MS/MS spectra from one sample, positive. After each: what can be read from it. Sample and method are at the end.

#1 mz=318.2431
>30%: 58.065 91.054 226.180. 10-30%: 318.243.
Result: Composition C20H32NO2+; not identified further. (p = 1.00). Retention time: 336 s.
Peaks: 58.065 C3H8N+; 91.054 C7H7+; 226.180 C13H24NO2+ loss of C7H8; 318.243 C20H32NO2+ precursor

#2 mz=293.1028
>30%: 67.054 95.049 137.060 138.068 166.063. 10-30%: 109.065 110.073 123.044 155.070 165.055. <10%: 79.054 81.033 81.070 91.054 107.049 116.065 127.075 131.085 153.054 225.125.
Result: Ion formula probably C15H17O6+. (p = 0.81). Retention time: 318 s.
Peaks: 67.054 C5H7+; 79.054 C6H7+; 81.033 C5H5O+; 81.070 C6H9+; 91.054 C7H7+; 95.049 C6H7O+; 107.049 C7H7O+; 109.065 C7H9O+; 123.044 C7H7O2+; 127.075 C7H11O2+; 131.085 C10H11+; 137.060 C8H9O2+; 138.068 C8H10O2+•; 153.054 C8H9O3+; 155.070 C8H11O3+; 165.055 C9H9O3+; 166.063 C9H10O3+•
Candidates for C15H16O6 [M+H]+, with the chance of each: 0.11 COc1cc(O)c2c(c1)OC1C(C2)OC2(C)OC(=O)CC12; 0.03 COc1cc(C2OOC3(C)C=CC(=O)CC3O2)ccc1O; 0.86 something else

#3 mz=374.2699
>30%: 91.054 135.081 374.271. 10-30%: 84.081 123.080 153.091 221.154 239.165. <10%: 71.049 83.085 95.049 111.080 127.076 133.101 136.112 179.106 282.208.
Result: Composition C23H36NO3+; not identified further. (p = 0.97). Retention time: 348 s.
Peaks: 84.081 C5H10N+; 91.054 C7H7+; 111.080 C7H11O+; 123.080 C8H11O+; 133.101 C10H13+; 135.081 C9H11O+; 136.112 C9H14N+; 153.091 C9H13O2+; 179.106 C11H15O2+; 221.154 C14H21O2+; 374.271 C23H36NO3+ precursor

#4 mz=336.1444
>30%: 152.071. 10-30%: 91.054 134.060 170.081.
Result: Ion formula probably C17H22NO6+. (p = 0.58). Retention time: 334 s.
Peaks: 91.054 C7H7+; 134.060 C8H8NO+; 152.071 C8H10NO2+; 170.081 C8H12NO3+

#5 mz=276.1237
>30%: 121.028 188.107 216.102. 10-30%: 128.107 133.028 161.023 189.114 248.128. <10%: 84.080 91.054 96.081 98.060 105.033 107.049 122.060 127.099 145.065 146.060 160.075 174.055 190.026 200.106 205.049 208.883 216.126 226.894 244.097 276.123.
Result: Composition C15H18NO4+; not identified further. (p = 0.99). Retention time: 346 s.
Peaks: 84.080 C5H10N+; 105.033 C7H5O+; 107.049 C7H7O+; 121.028 C7H5O2+; 128.107 C7H14NO+; 133.028 C8H5O2+; 145.065 C10H9O+; 146.060 C9H8NO+; 160.075 C10H10NO+; 161.023 C9H5O3+; 188.107 C12H14NO+ loss of C3H4O3; 189.114 C12H15NO+•; 205.049 C11H9O4+ loss of C4H9N; 216.102 C13H14NO2+ loss of C2H4O2; 248.128 C14H18NO3+ loss of CO; 276.123 C15H18NO4+ precursor

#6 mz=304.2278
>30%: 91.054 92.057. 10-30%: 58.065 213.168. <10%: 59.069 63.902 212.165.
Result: Composition C19H30NO2+; not identified further. (p = 0.92). Retention time: 331 s.
Peaks: 58.065 C3H8N+; 91.054 C7H7+; 212.165 C12H22NO2+ loss of C7H8

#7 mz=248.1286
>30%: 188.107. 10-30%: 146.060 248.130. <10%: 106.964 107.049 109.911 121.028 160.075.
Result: Likely formula C14H17NO3 ([M+H]+, ion C14H18NO3+). (p = 0.73). Retention time: 347 s.
Peaks: 107.049 C7H7O+; 121.028 C7H5O2+; 146.060 C9H8NO+; 160.075 C10H10NO+ loss of C4H8O2; 188.107 C12H14NO+ loss of C2H4O2; 248.130 C14H18NO3+ precursor

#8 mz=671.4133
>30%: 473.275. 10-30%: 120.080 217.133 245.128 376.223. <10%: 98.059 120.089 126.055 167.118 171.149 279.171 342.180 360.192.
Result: Likely formula C35H54N6O7 ([M+H]+, ion C35H55N6O7+). Class: Polypeptides. (p = 1.00). Retention time: 337 s.
Peaks: 98.059 C5H8NO+; 120.080 C8H10N+; 126.055 C6H8NO2+; 217.133 C13H17N2O+; 245.128 C14H17N2O2+; 279.171 C15H23N2O3+; 376.223 C20H30N3O4+; 473.275 C25H37N4O5+
Candidates for C35H54N6O7 [M+H]+, with the chance of each: 0.47 CC(C)CC(NC(=O)C(Cc1ccccc1)NC(=O)C1CCCN1C(=O)C1CCCN1C(=O)C(NC(=O)C(N)C(C)C)C(C)C)C(=O)O; 0.03 CCC(C)C(NC(=O)C(Cc1ccccc1)NC(=O)C1CCCN1C(=O)C1CCCN1C(=O)C(NC(=O)C(N)C(C)C)C(C)C)C(=O)O (in silico); 0.50 something else

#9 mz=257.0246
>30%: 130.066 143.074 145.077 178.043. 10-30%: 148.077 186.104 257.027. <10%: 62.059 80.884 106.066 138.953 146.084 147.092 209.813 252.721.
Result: Not annotated. Retention time: 331 s.

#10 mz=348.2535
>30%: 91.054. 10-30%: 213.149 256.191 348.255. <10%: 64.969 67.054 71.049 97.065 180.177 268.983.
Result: Likely formula C21H34NO3 ([M]+, ion C21H34NO3+). Class: Benzene and substituted derivatives. (p = 0.91). Retention time: 330 s.
Peaks: 91.054 C7H7+; 97.065 C6H9O+; 213.149 C12H21O3+; 256.191 C14H26NO3+ loss of C7H8; 348.255 C21H34NO3+ precursor

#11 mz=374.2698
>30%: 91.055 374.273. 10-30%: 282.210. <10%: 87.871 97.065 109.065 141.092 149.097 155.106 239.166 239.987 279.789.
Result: Composition C23H36NO3+; not identified further. (p = 0.91). Retention time: 326 s.
Peaks: 91.055 C7H7+; 97.065 C6H9O+; 109.065 C7H9O+

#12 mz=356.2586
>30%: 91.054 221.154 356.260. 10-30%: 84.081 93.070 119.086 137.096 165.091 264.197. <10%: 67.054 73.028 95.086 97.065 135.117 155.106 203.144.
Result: Composition C23H34NO2+; not identified further. (p = 1.00). Retention time: 351 s.
Peaks: 67.054 C5H7+; 73.028 C3H5O2+; 84.081 C5H10N+; 91.054 C7H7+; 93.070 C7H9+; 95.086 C7H11+; 97.065 C6H9O+; 119.086 C9H11+; 135.117 C10H15+; 137.096 C9H13O+; 155.106 C9H15O2+; 165.091 C10H13O2+; 221.154 C14H21O2+; 356.260 C23H34NO2+ precursor

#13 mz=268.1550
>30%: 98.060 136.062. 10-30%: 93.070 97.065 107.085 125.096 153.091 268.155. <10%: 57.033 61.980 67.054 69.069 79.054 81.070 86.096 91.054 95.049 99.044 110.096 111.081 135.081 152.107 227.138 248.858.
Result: Composition C14H22NO4+; not identified further. (p = 0.96). Retention time: 340 s.
Peaks: 57.033 C3H5O+; 69.069 C5H9+; 81.070 C6H9+; 86.096 C5H12N+; 91.054 C7H7+; 93.070 C7H9+; 97.065 C6H9O+; 98.060 C5H8NO+; 99.044 C5H7O2+; 107.085 C8H11+; 111.081 C7H11O+; 125.096 C8H13O+; 135.081 C9H11O+; 152.107 C9H14NO+; 153.091 C9H13O2+; 268.155 C14H22NO4+ precursor

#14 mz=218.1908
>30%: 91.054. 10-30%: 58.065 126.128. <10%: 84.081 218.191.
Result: Likely formula C15H24N ([M]+, ion C15H24N+). Class: Benzene and substituted derivatives. (p = 0.87). Retention time: 310 s.
Peaks: 58.065 C3H8N+; 84.081 C5H10N+; 91.054 C7H7+; 126.128 C8H16N+ loss of C7H8; 218.191 C15H24N+ precursor
Candidates for C15H24N [M]+, with the chance of each: 0.10 C=CCCCC[N+](C)(C)Cc1ccccc1 (in silico); 0.03 C[N+]1(Cc2ccccc2)CCCCCCC1 (in silico); 0.87 something else

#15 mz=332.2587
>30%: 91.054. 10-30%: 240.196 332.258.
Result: Composition C21H34NO2+; not identified further. (p = 1.00). Retention time: 330 s.
Peaks: 91.054 C7H7+; 240.196 C14H26NO2+ loss of C7H8; 332.258 C21H34NO2+ precursor

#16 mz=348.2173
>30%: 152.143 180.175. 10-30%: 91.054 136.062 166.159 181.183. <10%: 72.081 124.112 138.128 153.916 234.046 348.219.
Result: Ion formula probably C20H30NO4+. (p = 0.74). Retention time: 344 s.
Peaks: 72.081 C4H10N+; 91.054 C7H7+; 124.112 C8H14N+; 138.128 C9H16N+; 152.143 C10H18N+; 166.159 C11H20N+; 180.175 C12H22N+; 348.219 C20H30NO4+ precursor

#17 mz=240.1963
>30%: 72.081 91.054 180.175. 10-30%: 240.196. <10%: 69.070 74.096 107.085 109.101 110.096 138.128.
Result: Composition C14H26NO2+; not identified further. (p = 1.00). Retention time: 316 s.
Peaks: 69.070 C5H9+; 72.081 C4H10N+; 91.054 C7H7+; 107.085 C8H11+; 109.101 C8H13+; 180.175 C12H22N+ loss of C2H4O2; 240.196 C14H26NO2+ precursor

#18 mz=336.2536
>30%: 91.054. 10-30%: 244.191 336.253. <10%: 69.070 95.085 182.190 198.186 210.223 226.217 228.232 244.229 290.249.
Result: Composition C20H34NO3+; not identified further. (p = 1.00). Retention time: 316 s.
Peaks: 91.054 C7H7+; 198.186 C12H24NO+; 244.191 C13H26NO3+ loss of C7H8; 336.253 C20H34NO3+ precursor

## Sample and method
Sample origin: Escherichia coli
Instrument: Orbitrap ID-X
Study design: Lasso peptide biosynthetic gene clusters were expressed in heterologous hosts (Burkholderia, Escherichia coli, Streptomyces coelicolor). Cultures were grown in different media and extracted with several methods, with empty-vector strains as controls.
Method: Orbitrap ID-X LC-MS/MS
Extract: butanol
Title: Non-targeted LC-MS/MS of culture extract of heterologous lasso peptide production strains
